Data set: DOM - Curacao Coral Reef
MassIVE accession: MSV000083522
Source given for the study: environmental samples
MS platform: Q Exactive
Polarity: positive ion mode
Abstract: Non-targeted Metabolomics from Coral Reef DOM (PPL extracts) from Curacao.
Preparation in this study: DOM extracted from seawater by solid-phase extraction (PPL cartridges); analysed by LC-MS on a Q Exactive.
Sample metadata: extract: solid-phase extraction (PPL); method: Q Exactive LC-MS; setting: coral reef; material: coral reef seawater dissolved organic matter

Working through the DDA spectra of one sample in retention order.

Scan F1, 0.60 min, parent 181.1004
181.100 = 22 (precursor)
164.074 = 87 (C6H14NO2S+ loss of NH3)
163.090 = 5 (C6H15N2OS+ loss of H2O)
146.063 = 100 (C6H12NOS+ loss of H2O + NH3)
145.079 = 22 (C6H13N2S+ loss of 2 H2O)
138.058 = 6 (C4H12NO2S+ loss of C2H5N)
120.048 = 10 (C4H10NOS+ loss of C2H7NO)
96.995 = 12
ID: Ion C6H17N2O2S+, likely [M+H]+ of C6H16N2O2S; structure open.

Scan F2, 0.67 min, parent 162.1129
162.113 = 58 (precursor)
145.050 = 5
144.102 = 10 (C7H14NO2+ loss of H2O)
144.066 = 8
130.086 = 52 (C6H12NO2+ loss of CH4O)
130.050 = 13
118.086 = 14 (C5H12NO2+ loss of C2H4O)
116.071 = 33 (C5H10NO2+ loss of C2H6O)
112.076 = 15 (C6H10NO+ loss of CH6O2)
102.055 = 22 (C4H8NO2+ loss of C3H8O)
100.076 = 9 (C5H10NO+ loss of C2H6O2)
98.060 = 5 (C5H8NO+ loss of C2H8O2)
90.055 = 100 (C3H8NO2+ loss of C4H8O)
88.039 = 7 (C3H6NO2+ loss of C4H10O)
86.060 = 7 (C4H8NO+ loss of C3H8O2)
85.065 = 16 (C5H9O+ loss of C2H7NO2)
84.081 = 7 (C5H10N+ loss of C2H6O3)
84.045 = 46 (C4H6NO+ loss of C3H10O2)
ID: Composition C7H16NO3+; not identified further.

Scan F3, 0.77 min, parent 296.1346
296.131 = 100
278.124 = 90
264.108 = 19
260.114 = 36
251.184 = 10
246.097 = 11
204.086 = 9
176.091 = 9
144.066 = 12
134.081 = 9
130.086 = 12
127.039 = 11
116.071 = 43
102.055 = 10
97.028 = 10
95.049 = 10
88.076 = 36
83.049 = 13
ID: Unknown.

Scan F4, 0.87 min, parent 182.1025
164.106 = 6
164.070 = 10
159.013 = 6
154.050 = 6
146.060 = 6
136.076 = 7
133.050 = 100 (C5H9O4+ loss of CH7NO)
132.065 = 5
122.060 = 5
120.081 = 5
115.039 = 47 (C5H7O3+ loss of CH9NO2)
97.029 = 12 (C5H5O2+ loss of CH11NO3)
87.044 = 22 (C4H7O2+ loss of C2H9NO3)
85.029 = 19 (C4H5O2+ loss of C2H11NO3)
ID: Ion C6H16NO5+, likely [M+NH4]+ of C6H12O5; structure open. Class: Organooxygen compounds.
Ranked candidates for C6H12O5 [M+NH4]+: 0.23 Methyl alpha-arabinofuranoside, COC1OC(CO)C(O)C1O; 0.21 COC1OCC(O)C(O)C1O; 0.03 2-(hydroxymethyl)-2-methoxyoxolane-3,4-diol, COC1(CO)OCC(O)C1O; 0.03 4-(hydroxymethyl)-2-methoxyoxolane-3,4-diol, COC1OCC(O)(CO)C1O (in silico); 0.50 something else

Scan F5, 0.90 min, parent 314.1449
279.107 = 17 (C11H19O8+ loss of H2O + NH3)
265.092 = 11 (C10H17O8+ loss of CH7NO)
247.081 = 22 (C10H15O7+ loss of CH9NO2)
229.071 = 20 (C10H13O6+ loss of CH11NO3)
211.060 = 28 (C10H11O5+)
169.050 = 23 (C8H9O4+)
151.039 = 10 (C8H7O3+)
139.039 = 14 (C7H7O3+)
136.062 = 96
133.050 = 55 (C5H9O4+)
127.039 = 29 (C6H7O3+)
117.055 = 24 (C5H9O3+)
115.039 = 47 (C5H7O3+)
103.039 = 14 (C4H7O3+)
99.044 = 18 (C5H7O2+)
97.028 = 100 (C5H5O2+)
87.044 = 19 (C4H7O2+)
85.029 = 32 (C4H5O2+)
ID: Ion C11H24NO9+, likely [M+NH4]+ of C11H20O9; structure open. Class: Organooxygen compounds.

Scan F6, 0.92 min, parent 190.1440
190.144 = 19 (precursor)
158.118 = 6 (C8H16NO2+ loss of CH4O)
132.102 = 100 (C6H14NO2+ loss of C3H6O)
121.966 = 5
116.071 = 7 (C5H10NO2+ loss of C4H10O)
88.076 = 34 (C4H10NO+)
ID: Ion C9H20NO3+, likely [M+H]+ of C9H19NO3; structure open.
Ranked candidates for C9H19NO3 [M+H]+: 0.06 4-[bis(2-hydroxyethyl)amino]pentan-2-one, CC(=O)CC(C)N(CCO)CCO; 0.05 4-(dimethylamino)-6-methoxy-2-methyloxan-3-ol, COC1CC(N(C)C)C(O)C(C)O1; 0.89 something else

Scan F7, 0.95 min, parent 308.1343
290.125 = 48
276.144 = 39
272.112 = 54 (C12H18NO6+ loss of 2 H2O)
230.102 = 22 (C10H16NO5+ loss of C2H6O3)
212.092 = 46 (C10H14NO4+ loss of C2H8O4)
196.061 = 27 (C9H10NO4+)
195.065 = 48 (C10H11O4+)
194.081 = 27 (C10H12NO3+)
168.066 = 43 (C8H10NO3+)
162.113 = 34 (C7H16NO3+)
153.055 = 21 (C8H9O3+)
152.071 = 25 (C8H10NO2+)
146.081 = 25 (C6H12NO3+)
138.055 = 79 (C7H8NO2+)
136.040 = 25 (C7H6NO2+)
135.044 = 100 (C8H7O2+)
130.086 = 29 (C6H12NO2+)
126.055 = 41 (C6H8NO2+)
ID: Ion C12H22NO8+, likely [M+H]+ of C12H21NO8; structure open. Class: Organooxygen compounds.

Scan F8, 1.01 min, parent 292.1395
274.129 = 86 (C12H20NO6+ loss of H2O)
256.117 = 16 (C12H18NO5+ loss of 2 H2O)
242.103 = 27 (C11H16NO5+ loss of CH6O2)
181.050 = 23 (C9H9O4+)
148.097 = 15 (C6H14NO3+)
146.081 = 21 (C6H12NO3+)
139.039 = 18 (C7H7O3+)
130.086 = 72 (C6H12NO2+)
126.055 = 15 (C6H8NO2+)
116.071 = 100 (C5H10NO2+)
112.076 = 17 (C6H10NO+)
111.044 = 26 (C6H7O2+)
104.071 = 17 (C4H10NO2+)
99.044 = 18 (C5H7O2+)
98.060 = 31 (C5H8NO+)
95.049 = 21 (C6H7O+)
88.076 = 30 (C4H10NO+)
87.044 = 40 (C4H7O2+)
ID: Composition C12H22NO7+; not identified further.

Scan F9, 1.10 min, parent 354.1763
337.104 = 34
336.164 = 51
322.150 = 29 (C13H24NO8+ loss of CH4O)
304.139 = 15 (C13H22NO7+ loss of CH6O2)
162.077 = 14 (C6H12NO4+)
160.097 = 100 (C7H14NO3+)
146.081 = 20 (C6H12NO3+)
142.086 = 19 (C7H12NO2+)
129.055 = 14 (C6H9O3+)
128.071 = 17 (C6H10NO2+)
125.060 = 14 (C7H9O2+)
111.044 = 30 (C6H7O2+)
110.060 = 17 (C6H8NO+)
102.055 = 18 (C4H8NO2+)
87.044 = 23 (C4H7O2+)
85.029 = 46 (C4H5O2+)
83.049 = 26 (C5H7O+)
75.044 = 17 (C3H7O2+)
ID: Ion C14H28NO9+, likely [M+H]+ of C14H27NO9; structure open. Class: Organooxygen compounds.

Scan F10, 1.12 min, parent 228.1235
228.123 = 100 (precursor)
210.147 = 4
210.112 = 11 (C11H16NO3+ loss of H2O)
196.097 = 7 (C10H14NO3+ loss of CH4O)
183.150 = 3
182.118 = 7 (C10H16NO2+ loss of CH2O2)
181.951 = 2
178.087 = 4 (C10H12NO2+ loss of CH6O2)
168.138 = 3
168.102 = 17 (C9H14NO2+ loss of C2H4O2)
164.107 = 4 (C10H14NO+ loss of CH2O2 + H2O)
163.940 = 7
154.086 = 5 (C8H12NO2+ loss of C3H6O2)
150.091 = 48 (C9H12NO+ loss of C2H6O3)
139.039 = 2 (C7H7O3+ loss of C4H11NO)
136.076 = 7 (C8H10NO+ loss of C3H8O3)
129.102 = 2
128.951 = 4
ID: Composition C11H18NO4+; not identified further.

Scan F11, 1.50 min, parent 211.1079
211.109 = 34 (precursor)
152.071 = 100 (C8H10NO2+ loss of C2H5NO)
140.070 = 6 (C7H10NO2+ loss of C3H5NO)
ID: Ion C10H15N2O3+, likely [M+H]+ of C10H14N2O3; structure open.

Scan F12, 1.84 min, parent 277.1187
277.119 = 100 (precursor)
260.130 = 2
260.090 = 1
259.144 = 2
259.108 = 10 (C14H15N2O3+ loss of H2O)
259.078 = 1
241.097 = 1 (C14H13N2O2+ loss of 2 H2O)
233.129 = 4 (C13H17N2O2+ loss of CO2)
232.134 = 1
231.113 = 11 (C13H15N2O2+ loss of CH2O2)
218.119 = 1 (C13H16NO2+ loss of CHNO2)
215.118 = 2 (C13H15N2O+ loss of CH2O3)
214.086 = 1 (C13H12NO2+ loss of CH5NO2)
213.103 = 8 (C13H13N2O+ loss of CH2O2 + H2O)
186.113 = 1
186.092 = 1 (C12H12NO+ loss of C2H5NO3)
157.050 = 2 (C7H9O4+)
154.086 = 1 (C8H12NO2+)
ID: Composition C14H17N2O4+; not identified further.
